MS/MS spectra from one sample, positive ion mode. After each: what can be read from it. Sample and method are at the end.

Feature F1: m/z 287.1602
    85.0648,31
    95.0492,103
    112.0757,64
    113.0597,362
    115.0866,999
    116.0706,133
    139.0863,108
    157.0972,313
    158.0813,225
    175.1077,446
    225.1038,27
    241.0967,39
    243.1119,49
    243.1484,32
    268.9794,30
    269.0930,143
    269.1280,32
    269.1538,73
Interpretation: Ion C13H23N2O5+, likely [M+H]+ of C13H22N2O5; structure open. Class: Carboxylic acids and derivatives. Confidence 0.97. Eluted at 171 s.
Fragment ions: m/z 95.0492 C6H7O+ loss of C7H16N2O4; m/z 112.0757 C6H10NO+ loss of C7H13NO4; m/z 113.0597 C6H9O2+ loss of C7H14N2O3; m/z 115.0866 C5H11N2O+ loss of C8H12O4; m/z 116.0706 C5H10NO2+ loss of C8H13NO3; m/z 139.0863 C7H11N2O+ loss of C6H12O4; m/z 157.0972 C7H13N2O2+ loss of C6H10O3; m/z 158.0813 C7H12NO3+ loss of C6H11NO2; m/z 175.1077 C7H15N2O3+ loss of C6H8O2
Possible structures for C13H22N2O5 [M+H]+ (probability): CC(=O)NC(CCCNC(=O)C=C(C)CCO)C(=O)O (in silico): 0.16; CC(=O)CCCC(=O)NCCCC(NC(C)=O)C(=O)O (in silico): 0.03; none of these: 0.81

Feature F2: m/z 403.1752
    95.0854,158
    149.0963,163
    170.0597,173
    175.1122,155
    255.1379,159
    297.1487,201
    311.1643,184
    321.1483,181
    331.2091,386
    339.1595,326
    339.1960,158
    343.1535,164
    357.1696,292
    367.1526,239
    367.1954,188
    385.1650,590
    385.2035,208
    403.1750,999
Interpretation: Composition C22H27O7+; not identified further. Confidence 0.99. Eluted at 387 s.
Fragment ions: m/z 95.0854 C7H11+; m/z 149.0963 C10H13O+; m/z 175.1122 C12H15O+; m/z 255.1379 C17H19O2+ loss of C5H8O5; m/z 297.1487 C19H21O3+ loss of C3H6O4; m/z 311.1643 C20H23O3+ loss of C2H4O4; m/z 321.1483 C21H21O3+ loss of CH6O4; m/z 339.1595 C21H23O4+ loss of CH2O2 + H2O; m/z 343.1535 C20H23O5+ loss of C2H4O2; m/z 357.1696 C21H25O5+ loss of CH2O2; m/z 385.1650 C22H25O6+ loss of H2O; m/z 403.1750 C22H27O7+ (precursor)

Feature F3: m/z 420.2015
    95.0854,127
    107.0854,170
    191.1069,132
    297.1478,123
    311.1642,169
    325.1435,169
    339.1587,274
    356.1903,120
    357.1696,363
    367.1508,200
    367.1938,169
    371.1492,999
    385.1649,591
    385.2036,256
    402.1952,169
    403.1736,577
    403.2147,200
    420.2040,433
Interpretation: Ion C22H30NO7+, likely [M+NH4]+ of C22H26O7; structure open. Confidence 0.90. Eluted at 416 s.
Fragment ions: m/z 95.0854 C7H11+; m/z 107.0854 C8H11+; m/z 191.1069 C12H15O2+; m/z 297.1478 C19H21O3+ loss of C3H9NO4; m/z 311.1642 C20H23O3+ loss of C2H7NO4; m/z 325.1435 C20H21O4+ loss of C2H9NO3; m/z 339.1587 C21H23O4+ loss of CH7NO3; m/z 357.1696 C21H25O5+ loss of CH5NO2; m/z 371.1492 C21H23O6+ loss of CH7NO; m/z 385.1649 C22H25O6+ loss of H2O + NH3; m/z 420.2040 C22H30NO7+ (precursor)

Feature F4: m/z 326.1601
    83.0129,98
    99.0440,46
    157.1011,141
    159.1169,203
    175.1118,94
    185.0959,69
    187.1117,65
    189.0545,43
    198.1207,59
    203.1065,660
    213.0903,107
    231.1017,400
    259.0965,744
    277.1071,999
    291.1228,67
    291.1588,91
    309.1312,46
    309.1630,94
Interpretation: Ion C16H24NO6+, likely [M+NH4]+ of C16H20O6; structure open. Confidence 0.99. Eluted at 417 s.
Fragment ions: m/z 83.0129 C4H3O2+; m/z 99.0440 C5H7O2+; m/z 157.1011 C12H13+ loss of C4H11NO6; m/z 159.1169 C12H15+ loss of C4H9NO6; m/z 175.1118 C12H15O+ loss of C4H9NO5; m/z 185.0959 C13H13O+ loss of C3H11NO5; m/z 187.1117 C13H15O+ loss of C3H9NO5; m/z 203.1065 C13H15O2+ loss of C3H9NO4; m/z 213.0903 C14H13O2+ loss of C2H11NO4; m/z 231.1017 C14H15O3+ loss of C2H9NO3; m/z 259.0965 C15H15O4+ loss of CH9NO2; m/z 277.1071 C15H17O5+ loss of CH7NO; m/z 291.1228 C16H19O5+ loss of H2O + NH3
Possible structures for C16H20O6 [M+NH4]+ (probability): COC1OC(=O)CC2C3CCCC4(C)C(=O)OC(C34)C3OC123: 0.23; COC1OC(=O)C=C2C3CCCC4(C)C(=O)OC(C(O)C21)C34: 0.03; none of these: 0.74

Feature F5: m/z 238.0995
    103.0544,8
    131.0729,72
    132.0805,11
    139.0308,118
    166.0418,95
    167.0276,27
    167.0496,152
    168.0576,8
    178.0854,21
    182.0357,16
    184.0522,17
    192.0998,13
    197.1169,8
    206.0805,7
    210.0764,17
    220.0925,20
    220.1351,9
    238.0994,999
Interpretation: Composition C13H17ClNO+; not identified further. Confidence 0.99. Eluted at 285 s.
Fragment ions: m/z 103.0544 C8H7+ loss of C5H10ClNO; m/z 131.0729 C9H9N+•; m/z 132.0805 C9H10N+ loss of C4H7ClO; m/z 139.0308 C8H8Cl+ loss of C5H9NO; m/z 166.0418 C9H9ClN+ loss of C4H8O; m/z 167.0496 C9H10ClN+•; m/z 168.0576 C9H11ClN+ loss of C4H6O; m/z 184.0522 C9H11ClNO+ loss of C4H6; m/z 238.0994 C13H17ClNO+ (precursor)

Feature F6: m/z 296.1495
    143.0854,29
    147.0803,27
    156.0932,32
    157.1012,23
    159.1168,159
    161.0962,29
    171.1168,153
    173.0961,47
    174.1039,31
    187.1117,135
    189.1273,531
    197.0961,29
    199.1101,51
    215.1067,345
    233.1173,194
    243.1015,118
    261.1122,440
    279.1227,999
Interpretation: Ion C15H22NO5+, likely [M+NH4]+ of C15H18O5; structure open. Confidence 1.00. Eluted at 400 s.
Fragment ions: m/z 159.1168 C12H15+ loss of C3H7NO5; m/z 171.1168 C13H15+ loss of C2H7NO5; m/z 173.0961 C12H13O+ loss of C3H9NO4; m/z 187.1117 C13H15O+ loss of C2H7NO4; m/z 189.1273 C13H17O+ loss of C2H5NO4; m/z 215.1067 C14H15O2+ loss of CH7NO3; m/z 233.1173 C14H17O3+ loss of CH5NO2; m/z 243.1015 C15H15O3+ loss of 2 H2O + NH3; m/z 261.1122 C15H17O4+ loss of H2O + NH3; m/z 279.1227 C15H19O5+ loss of NH3

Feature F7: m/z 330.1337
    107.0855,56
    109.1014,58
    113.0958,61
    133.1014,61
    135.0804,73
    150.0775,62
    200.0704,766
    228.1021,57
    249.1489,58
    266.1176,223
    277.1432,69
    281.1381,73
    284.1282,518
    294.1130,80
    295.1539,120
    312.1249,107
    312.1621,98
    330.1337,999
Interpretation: Composition C18H20NO5+; not identified further. Confidence 0.99. Eluted at 420 s.
Fragment ions: m/z 107.0855 C8H11+; m/z 109.1014 C8H13+; m/z 113.0958 C7H13O+; m/z 200.0704 C12H10NO2+ loss of C6H10O3; m/z 228.1021 C14H14NO2+ loss of C4H6O3; m/z 266.1176 C17H16NO2+ loss of CH2O2 + H2O; m/z 284.1282 C17H18NO3+ loss of CH2O2; m/z 294.1130 C18H16NO3+ loss of 2 H2O; m/z 330.1337 C18H20NO5+ (precursor)

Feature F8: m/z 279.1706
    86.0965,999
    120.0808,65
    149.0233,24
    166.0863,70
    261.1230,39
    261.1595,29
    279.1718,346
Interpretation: Level 2: H-Leu-Phe-OH | C15H22N2O3 | [M+H]+ | CC(C)CC(N)C(=O)NC(Cc1ccccc1)C(=O)O Stereochemistry is not determined. Belongs to Organic acids and derivatives > Carboxylic acids and derivatives. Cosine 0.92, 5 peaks. Eluted at 255 s.
Fragment ions: m/z 86.0965 C5H12N+ loss of C10H11NO3; m/z 120.0808 C8H10N+ loss of C7H13NO3; m/z 149.0233 C8H5O3+ loss of C7H18N2; m/z 166.0863 C9H12NO2+ loss of C6H11NO; m/z 279.1718 C15H23N2O3+ (precursor)

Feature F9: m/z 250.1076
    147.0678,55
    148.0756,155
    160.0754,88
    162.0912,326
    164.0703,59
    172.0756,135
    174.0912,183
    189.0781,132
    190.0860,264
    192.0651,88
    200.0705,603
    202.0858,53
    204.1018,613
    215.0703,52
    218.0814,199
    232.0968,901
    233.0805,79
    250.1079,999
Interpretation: Composition C13H16NO4+; not identified further. Confidence 1.00. Eluted at 342 s.
Fragment ions: m/z 148.0756 C9H10NO+ loss of C4H6O3; m/z 160.0754 C10H10NO+ loss of C3H6O3; m/z 162.0912 C10H12NO+ loss of C3H4O3; m/z 164.0703 C9H10NO2+ loss of C4H6O2; m/z 172.0756 C11H10NO+ loss of C2H6O3; m/z 174.0912 C11H12NO+ loss of C2H4O3; m/z 189.0781 C11H11NO2+•; m/z 190.0860 C11H12NO2+ loss of C2H4O2; m/z 192.0651 C10H10NO3+ loss of C3H6O; m/z 200.0705 C12H10NO2+ loss of CH6O2; m/z 202.0858 C12H12NO2+ loss of CH4O2; m/z 204.1018 C12H14NO2+ loss of CH2O2; m/z 215.0703 C13H11O3+ loss of H2O + NH3; m/z 218.0814 C12H12NO3+ loss of CH4O; m/z 232.0968 C13H14NO3+ loss of H2O; m/z 233.0805 C13H13O4+ loss of NH3; m/z 250.1079 C13H16NO4+ (precursor)

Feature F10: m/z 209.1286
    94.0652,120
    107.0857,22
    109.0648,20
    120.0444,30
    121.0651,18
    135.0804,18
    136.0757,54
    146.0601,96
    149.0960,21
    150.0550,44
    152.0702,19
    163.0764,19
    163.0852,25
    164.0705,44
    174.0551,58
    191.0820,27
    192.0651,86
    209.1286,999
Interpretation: Composition C11H17N2O2+; not identified further. Confidence 0.99. Eluted at 88 s.
Fragment ions: m/z 94.0652 C6H8N+ loss of C5H9NO2; m/z 107.0857 C8H11+ loss of C3H6N2O2; m/z 109.0648 C7H9O+ loss of C4H8N2O; m/z 120.0444 C7H6NO+ loss of C4H11NO; m/z 121.0651 C8H9O+ loss of C3H8N2O; m/z 136.0757 C8H10NO+ loss of C3H7NO; m/z 146.0601 C9H8NO+ loss of C2H9NO; m/z 149.0960 C10H13O+ loss of CH4N2O; m/z 150.0550 C8H8NO2+ loss of C3H9N; m/z 152.0702 C8H10NO2+ loss of C3H7N; m/z 163.0764 C10H11O2+ loss of CH6N2; m/z 164.0705 C9H10NO2+ loss of C2H7N; m/z 209.1286 C11H17N2O2+ (precursor)

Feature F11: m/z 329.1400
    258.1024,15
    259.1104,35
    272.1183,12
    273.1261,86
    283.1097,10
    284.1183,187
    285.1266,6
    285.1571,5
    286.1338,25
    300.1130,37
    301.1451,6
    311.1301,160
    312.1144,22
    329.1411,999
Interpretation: Composition C20H17N4O+; not identified further. Confidence 1.00. Eluted at 238 s.
Fragment ions: m/z 258.1024 C17H12N3+ loss of C3H5NO; m/z 259.1104 C17H13N3+•; m/z 272.1183 C18H14N3+ loss of C2H3NO; m/z 273.1261 C18H15N3+•; m/z 284.1183 C19H14N3+ loss of CH3NO; m/z 286.1338 C19H16N3+ loss of HNCO; m/z 300.1130 C19H14N3O+ loss of CH3N; m/z 311.1301 C20H15N4+ loss of H2O; m/z 329.1411 C20H17N4O+ (precursor)

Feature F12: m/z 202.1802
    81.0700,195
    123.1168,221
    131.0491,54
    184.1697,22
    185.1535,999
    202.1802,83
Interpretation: Composition C11H24NO2+; not identified further. Confidence 0.99. Eluted at 419 s.
Fragment ions: m/z 81.0700 C6H9+ loss of C5H15NO2; m/z 123.1168 C9H15+ loss of C2H9NO2; m/z 185.1535 C11H21O2+ loss of NH3; m/z 202.1802 C11H24NO2+ (precursor)

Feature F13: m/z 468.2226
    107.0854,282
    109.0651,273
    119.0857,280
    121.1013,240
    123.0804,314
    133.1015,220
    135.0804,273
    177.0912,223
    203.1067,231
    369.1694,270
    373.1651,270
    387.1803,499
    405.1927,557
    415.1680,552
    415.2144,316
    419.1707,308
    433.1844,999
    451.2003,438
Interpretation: Ion C23H34NO9+, likely [M+NH4]+ of C23H30O9; structure open. Confidence 0.96. Eluted at 413 s.
Fragment ions: m/z 107.0854 C8H11+; m/z 109.0651 C7H9O+; m/z 119.0857 C9H11+; m/z 177.0912 C11H13O2+; m/z 203.1067 C13H15O2+; m/z 369.1694 C22H25O5+ loss of CH9NO4; m/z 373.1651 C21H25O6+ loss of C2H9NO3; m/z 387.1803 C22H27O6+ loss of CH7NO3; m/z 419.1707 C22H27O8+ loss of CH7NO; m/z 433.1844 C23H29O8+ loss of H2O + NH3

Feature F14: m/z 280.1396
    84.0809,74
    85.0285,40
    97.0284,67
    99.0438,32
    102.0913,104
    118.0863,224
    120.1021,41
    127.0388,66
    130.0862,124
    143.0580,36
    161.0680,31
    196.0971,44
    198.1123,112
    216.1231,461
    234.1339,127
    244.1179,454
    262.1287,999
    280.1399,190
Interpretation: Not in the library, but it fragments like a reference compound (CC(C)CC(NC(C=O)C(O)C(O)C(O)CO)C(=O)O) offset by -14.0157 = -CH2. 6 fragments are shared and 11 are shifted. Ion C11H22NO7+, neutral C11H21NO7. Treat the relationship as a lead only. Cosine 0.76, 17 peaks. Eluted at 53 s.
Fragment ions: m/z 85.0285 C4H5O2+ loss of C7H17NO5; m/z 97.0284 C5H5O2+ loss of C6H17NO5; m/z 99.0438 C5H7O2+ loss of C6H15NO5; m/z 118.0863 C5H12NO2+ loss of C6H10O5; m/z 127.0388 C6H7O3+ loss of C5H15NO4; m/z 196.0971 C10H14NO3+ loss of CH8O4; m/z 198.1123 C10H16NO3+ loss of CH6O4; m/z 216.1231 C10H18NO4+ loss of CH2O2 + H2O; m/z 234.1339 C10H20NO5+ loss of CH2O2; m/z 244.1179 C11H18NO5+ loss of 2 H2O; m/z 262.1287 C11H20NO6+ loss of H2O; m/z 280.1399 C11H22NO7+ (precursor)

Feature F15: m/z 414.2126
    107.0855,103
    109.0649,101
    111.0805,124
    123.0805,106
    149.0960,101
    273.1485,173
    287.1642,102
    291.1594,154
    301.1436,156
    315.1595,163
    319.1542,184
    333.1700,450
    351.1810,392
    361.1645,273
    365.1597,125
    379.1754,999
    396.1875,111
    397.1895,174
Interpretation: Ion C20H32NO8+, likely [M+NH4]+ of C20H28O8; structure open. Confidence 0.99. Eluted at 403 s.
Fragment ions: m/z 107.0855 C8H11+; m/z 109.0649 C7H9O+; m/z 111.0805 C7H11O+; m/z 149.0960 C10H13O+; m/z 273.1485 C17H21O3+ loss of C3H11NO5; m/z 287.1642 C18H23O3+ loss of C2H9NO5; m/z 291.1594 C17H23O4+ loss of C3H9NO4; m/z 301.1436 C18H21O4+ loss of C2H11NO4; m/z 315.1595 C19H23O4+ loss of CH9NO4; m/z 319.1542 C18H23O5+ loss of C2H9NO3; m/z 333.1700 C19H25O5+ loss of CH7NO3; m/z 351.1810 C19H27O6+ loss of CH5NO2; m/z 361.1645 C20H25O6+ loss of 2 H2O + NH3; m/z 365.1597 C19H25O7+ loss of CH7NO; m/z 379.1754 C20H27O7+ loss of H2O + NH3

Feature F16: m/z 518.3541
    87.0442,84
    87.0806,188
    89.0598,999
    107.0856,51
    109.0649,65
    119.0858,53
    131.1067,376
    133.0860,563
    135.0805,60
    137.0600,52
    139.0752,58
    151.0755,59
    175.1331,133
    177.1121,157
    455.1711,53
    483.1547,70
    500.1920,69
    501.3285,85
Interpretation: Ion C23H52NO11+, likely [M+NH4]+ of C23H48O11; structure open. Class: Organooxygen compounds. Confidence 0.94. Eluted at 354 s.
Fragment ions: m/z 87.0442 C4H7O2+; m/z 87.0806 C5H11O+; m/z 89.0598 C4H9O2+; m/z 107.0856 C8H11+; m/z 109.0649 C7H9O+; m/z 119.0858 C9H11+; m/z 131.1067 C7H15O2+; m/z 137.0600 C8H9O2+; m/z 139.0752 C8H11O2+; m/z 151.0755 C9H11O2+; m/z 175.1331 C9H19O3+; m/z 177.1121 C8H17O4+; m/z 501.3285 C23H49O11+ loss of NH3
Possible structures for C23H48O11 [M+NH4]+ (probability): CCCOCCOCCOCCOCCOCCOCCOCCOCCOCCOCCO: 0.22; CC(C)OCCOCCOCCOCCOCCOCCOCCOCCOCCOCCO: 0.18; none of these: 0.60

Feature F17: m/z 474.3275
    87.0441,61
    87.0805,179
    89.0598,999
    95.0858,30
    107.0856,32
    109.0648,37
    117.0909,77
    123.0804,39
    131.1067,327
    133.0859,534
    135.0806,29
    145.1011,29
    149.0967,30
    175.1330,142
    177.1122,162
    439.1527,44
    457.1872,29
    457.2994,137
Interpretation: Ion C21H48NO10+, likely [M+NH4]+ of C21H44O10; structure open. Class: Organooxygen compounds. Confidence 0.97. Eluted at 345 s.
Fragment ions: m/z 87.0441 C4H7O2+; m/z 87.0805 C5H11O+; m/z 89.0598 C4H9O2+; m/z 117.0909 C6H13O2+; m/z 131.1067 C7H15O2+; m/z 175.1330 C9H19O3+; m/z 177.1122 C8H17O4+; m/z 457.2994 C21H45O10+ loss of NH3
Possible structures for C21H44O10 [M+NH4]+ (probability): CCCOCCOCCOCCOCCOCCOCCOCCOCCOCCO: 0.44; CC(C)OCCOCCOCCOCCOCCOCCOCCOCCOCCO: 0.14; CC(C)C(O)COCCOCCOCCOCCOCCOCCOCCOCCO: 0.04; none of these: 0.38

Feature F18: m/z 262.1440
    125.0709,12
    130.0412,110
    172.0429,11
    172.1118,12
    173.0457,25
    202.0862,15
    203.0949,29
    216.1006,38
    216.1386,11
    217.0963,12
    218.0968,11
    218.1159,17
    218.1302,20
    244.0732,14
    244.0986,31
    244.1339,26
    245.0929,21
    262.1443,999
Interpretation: Composition C15H20NO3+; not identified further. Confidence 0.97. Eluted at 92 s.
Fragment ions: m/z 130.0412 C9H6O+•; m/z 172.1118 C12H14N+ loss of C3H6O3; m/z 202.0862 C12H12NO2+ loss of C3H8O; m/z 203.0949 C12H13NO2+•; m/z 216.1386 C14H18NO+ loss of CH2O2; m/z 218.1302 C14H18O2+•; m/z 244.1339 C15H18NO2+ loss of H2O; m/z 262.1443 C15H20NO3+ (precursor)

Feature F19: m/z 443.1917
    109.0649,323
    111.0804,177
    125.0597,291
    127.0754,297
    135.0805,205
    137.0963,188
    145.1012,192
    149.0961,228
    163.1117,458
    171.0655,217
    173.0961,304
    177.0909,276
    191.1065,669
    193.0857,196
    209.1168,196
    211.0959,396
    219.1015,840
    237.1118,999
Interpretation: Ion C21H31O10+, likely [M+H]+ of C21H30O10; structure open. Confidence 0.78. Eluted at 322 s.
Fragment ions: m/z 109.0649 C7H9O+; m/z 111.0804 C7H11O+; m/z 125.0597 C7H9O2+; m/z 127.0754 C7H11O2+; m/z 137.0963 C9H13O+; m/z 145.1012 C11H13+; m/z 149.0961 C10H13O+; m/z 163.1117 C11H15O+; m/z 171.0655 C8H11O4+; m/z 173.0961 C12H13O+; m/z 177.0909 C11H13O2+; m/z 191.1065 C12H15O2+; m/z 193.0857 C11H13O3+; m/z 209.1168 C12H17O3+; m/z 211.0959 C11H15O4+; m/z 219.1015 C13H15O3+; m/z 237.1118 C13H17O4+

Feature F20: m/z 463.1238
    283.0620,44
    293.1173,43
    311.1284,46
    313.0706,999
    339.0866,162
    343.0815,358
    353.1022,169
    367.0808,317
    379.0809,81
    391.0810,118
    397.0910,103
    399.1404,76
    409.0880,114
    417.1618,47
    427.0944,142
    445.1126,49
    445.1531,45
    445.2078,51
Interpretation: Composition C22H23O11+; not identified further. Class: Flavonoids. Confidence 1.00. Eluted at 260 s.
Fragment ions: m/z 293.1173 C19H17O3+ loss of C3H6O8; m/z 311.1284 C19H19O4+ loss of C3H4O7; m/z 313.0706 C17H13O6+ loss of C5H10O5; m/z 339.0866 C19H15O6+ loss of C3H8O5; m/z 343.0815 C18H15O7+ loss of C4H8O4; m/z 353.1022 C20H17O6+ loss of C2H6O5; m/z 367.0808 C20H15O7+ loss of C2H8O4; m/z 379.0809 C21H15O7+ loss of CH8O4; m/z 391.0810 C22H15O7+ loss of H8O4; m/z 397.0910 C21H17O8+ loss of CH6O3; m/z 445.1126 C22H21O10+ loss of H2O

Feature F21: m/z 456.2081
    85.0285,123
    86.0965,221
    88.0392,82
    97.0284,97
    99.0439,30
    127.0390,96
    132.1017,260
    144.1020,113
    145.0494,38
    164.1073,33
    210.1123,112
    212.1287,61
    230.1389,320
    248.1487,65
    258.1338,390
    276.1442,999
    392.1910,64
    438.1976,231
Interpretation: Composition C18H34NO12+; not identified further. Confidence 1.00. Eluted at 58 s.
Fragment ions: m/z 85.0285 C4H5O2+; m/z 86.0965 C5H12N+; m/z 88.0392 C3H6NO2+; m/z 97.0284 C5H5O2+; m/z 127.0390 C6H7O3+; m/z 132.1017 C6H14NO2+; m/z 144.1020 C7H14NO2+; m/z 210.1123 C11H16NO3+; m/z 212.1287 C11H18NO3+; m/z 230.1389 C11H20NO4+; m/z 248.1487 C11H22NO5+; m/z 258.1338 C12H20NO5+ loss of C6H14O7; m/z 276.1442 C12H22NO6+ loss of C6H12O6; m/z 392.1910 C17H30NO9+ loss of CH2O2 + H2O; m/z 438.1976 C18H32NO11+ loss of H2O

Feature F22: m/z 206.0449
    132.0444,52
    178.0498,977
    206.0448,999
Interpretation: Ion C10H8NO4+, likely [M+H]+ of C10H7NO4; structure open. Class: Quinolines and derivatives. Confidence 0.98. Eluted at 159 s.
Fragment ions: m/z 132.0444 C8H6NO+ loss of C2H2O3; m/z 178.0498 C9H8NO3+ loss of CO; m/z 206.0448 C10H8NO4+ (precursor)
Possible structures for C10H7NO4 [M+H]+ (probability): xanthurenic acid, O=C(O)c1cc(O)c2cccc(O)c2n1: 0.26; none of these: 0.74

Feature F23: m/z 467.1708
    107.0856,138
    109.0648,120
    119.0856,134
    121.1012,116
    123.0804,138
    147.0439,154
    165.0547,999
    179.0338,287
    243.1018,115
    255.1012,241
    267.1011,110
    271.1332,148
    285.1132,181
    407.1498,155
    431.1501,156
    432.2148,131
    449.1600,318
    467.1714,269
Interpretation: Composition C26H27O8+; not identified further. Confidence 0.97. Eluted at 448 s.
Fragment ions: m/z 107.0856 C8H11+; m/z 109.0648 C7H9O+; m/z 119.0856 C9H11+; m/z 147.0439 C9H7O2+; m/z 165.0547 C9H9O3+; m/z 179.0338 C9H7O4+; m/z 243.1018 C15H15O3+; m/z 255.1012 C16H15O3+; m/z 267.1011 C17H15O3+; m/z 271.1332 C17H19O3+ loss of C9H8O5; m/z 407.1498 C24H23O6+ loss of C2H4O2; m/z 431.1501 C26H23O6+ loss of 2 H2O; m/z 449.1600 C26H25O7+ loss of H2O; m/z 467.1714 C26H27O8+ (precursor)

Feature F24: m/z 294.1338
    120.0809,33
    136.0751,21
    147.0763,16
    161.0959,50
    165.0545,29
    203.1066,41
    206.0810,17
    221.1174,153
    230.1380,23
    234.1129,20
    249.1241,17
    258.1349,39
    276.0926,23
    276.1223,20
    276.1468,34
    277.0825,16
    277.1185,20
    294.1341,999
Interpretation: Ion C15H20NO5+, likely [M+H]+ of C15H19NO5; structure open. Confidence 0.74. Eluted at 71 s.
Fragment ions: m/z 120.0809 C8H10N+ loss of C7H10O5; m/z 136.0751 C8H10NO+ loss of C7H10O4; m/z 161.0959 C11H13O+ loss of C4H7NO4; m/z 165.0545 C9H9O3+ loss of C6H11NO2; m/z 203.1066 C13H15O2+ loss of C2H5NO3; m/z 206.0810 C11H12NO3+ loss of C4H8O2; m/z 221.1174 C13H17O3+ loss of C2H3NO2; m/z 234.1129 C13H16NO3+ loss of C2H4O2; m/z 276.1223 C15H18NO4+ loss of H2O; m/z 294.1341 C15H20NO5+ (precursor)

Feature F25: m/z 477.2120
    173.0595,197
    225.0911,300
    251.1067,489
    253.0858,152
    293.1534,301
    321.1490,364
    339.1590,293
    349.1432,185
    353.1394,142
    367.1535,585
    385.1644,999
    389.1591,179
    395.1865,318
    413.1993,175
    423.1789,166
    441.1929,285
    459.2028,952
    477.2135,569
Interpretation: Ion C25H33O9+, likely [M+H]+ of C25H32O9; structure open. Confidence 0.89. Eluted at 350 s.
Fragment ions: m/z 173.0595 C11H9O2+; m/z 225.0911 C15H13O2+; m/z 251.1067 C17H15O2+; m/z 253.0858 C16H13O3+; m/z 293.1534 C20H21O2+ loss of C5H12O7; m/z 339.1590 C21H23O4+ loss of C4H10O5; m/z 349.1432 C22H21O4+ loss of C3H12O5; m/z 367.1535 C22H23O5+ loss of C3H10O4; m/z 385.1644 C22H25O6+ loss of C3H8O3; m/z 389.1591 C21H25O7+ loss of C4H8O2; m/z 395.1865 C24H27O5+ loss of CH6O4; m/z 423.1789 C25H27O6+ loss of 3 H2O; m/z 459.2028 C25H31O8+ loss of H2O; m/z 477.2135 C25H33O9+ (precursor)

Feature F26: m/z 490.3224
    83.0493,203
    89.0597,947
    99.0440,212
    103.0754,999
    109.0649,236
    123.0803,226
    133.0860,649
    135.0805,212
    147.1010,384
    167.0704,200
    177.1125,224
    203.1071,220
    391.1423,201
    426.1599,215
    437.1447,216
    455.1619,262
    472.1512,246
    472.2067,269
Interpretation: Ion C21H48NO11+, likely [M+NH4]+ of C21H44O11; structure open. Confidence 0.95. Eluted at 281 s.
Fragment ions: m/z 83.0493 C5H7O+; m/z 89.0597 C4H9O2+; m/z 99.0440 C5H7O2+; m/z 103.0754 C5H11O2+; m/z 109.0649 C7H9O+; m/z 147.1010 C7H15O3+; m/z 167.0704 C9H11O3+; m/z 177.1125 C8H17O4+; m/z 203.1071 C13H15O2+
Possible structures for C21H44O11 [M+NH4]+ (probability): COCCOCCOCCOCCOCCOCCOCCOCCOCCOCCO: 0.47; none of these: 0.53

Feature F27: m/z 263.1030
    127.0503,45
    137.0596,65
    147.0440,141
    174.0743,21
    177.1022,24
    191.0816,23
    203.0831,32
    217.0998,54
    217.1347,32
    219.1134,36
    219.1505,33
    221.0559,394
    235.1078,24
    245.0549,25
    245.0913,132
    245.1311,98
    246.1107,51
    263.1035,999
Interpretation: Tentative composition C13H15N2O4+. Confidence 0.82. Eluted at 139 s.
Fragment ions: m/z 127.0503 C5H7N2O2+ loss of C8H8O2; m/z 137.0596 C8H9O2+ loss of C5H6N2O2; m/z 147.0440 C9H7O2+ loss of C4H8N2O2; m/z 177.1022 C10H13N2O+ loss of C3H2O3; m/z 191.0816 C10H11N2O2+ loss of C3H4O2; m/z 219.1134 C12H15N2O2+ loss of CO2; m/z 221.0559 C10H9N2O4+ loss of C3H6; m/z 235.1078 C12H15N2O3+ loss of CO; m/z 245.0913 C13H13N2O3+ loss of H2O; m/z 263.1035 C13H15N2O4+ (precursor)

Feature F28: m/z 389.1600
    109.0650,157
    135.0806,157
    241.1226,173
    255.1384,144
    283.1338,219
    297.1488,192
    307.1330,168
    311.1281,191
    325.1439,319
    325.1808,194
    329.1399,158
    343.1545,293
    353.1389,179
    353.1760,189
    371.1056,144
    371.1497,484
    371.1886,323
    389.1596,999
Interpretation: Composition C21H25O7+; not identified further. Confidence 0.99. Eluted at 362 s.
Fragment ions: m/z 109.0650 C7H9O+; m/z 241.1226 C16H17O2+ loss of C5H8O5; m/z 255.1384 C17H19O2+ loss of C4H6O5; m/z 283.1338 C18H19O3+ loss of C3H6O4; m/z 297.1488 C19H21O3+ loss of C2H4O4; m/z 307.1330 C20H19O3+ loss of CH6O4; m/z 311.1281 C19H19O4+ loss of C2H6O3; m/z 325.1439 C20H21O4+ loss of CH2O2 + H2O; m/z 343.1545 C20H23O5+ loss of CH2O2; m/z 353.1389 C21H21O5+ loss of 2 H2O; m/z 371.1497 C21H23O6+ loss of H2O; m/z 389.1596 C21H25O7+ (precursor)

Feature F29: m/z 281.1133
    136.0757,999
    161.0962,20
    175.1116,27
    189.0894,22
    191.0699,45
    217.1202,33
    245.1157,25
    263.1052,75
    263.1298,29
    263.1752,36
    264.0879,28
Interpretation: Composition C13H17N2O5+; not identified further. Class: Carboxylic acids and derivatives. Confidence 0.99. Eluted at 269 s.
Fragment ions: m/z 136.0757 C8H10NO+ loss of C5H7NO4; m/z 191.0699 C11H11O3+ loss of C2H6N2O2

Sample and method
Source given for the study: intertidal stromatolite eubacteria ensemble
MS platform: Q Exactive
Study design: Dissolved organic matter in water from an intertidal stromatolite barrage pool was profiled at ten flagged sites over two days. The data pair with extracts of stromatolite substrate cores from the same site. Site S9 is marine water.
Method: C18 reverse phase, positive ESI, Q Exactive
Material: pool water (dissolved organic matter)
Site: S4
Extract: methanol (100%)
Setting: stromatolite barrage pool
Title: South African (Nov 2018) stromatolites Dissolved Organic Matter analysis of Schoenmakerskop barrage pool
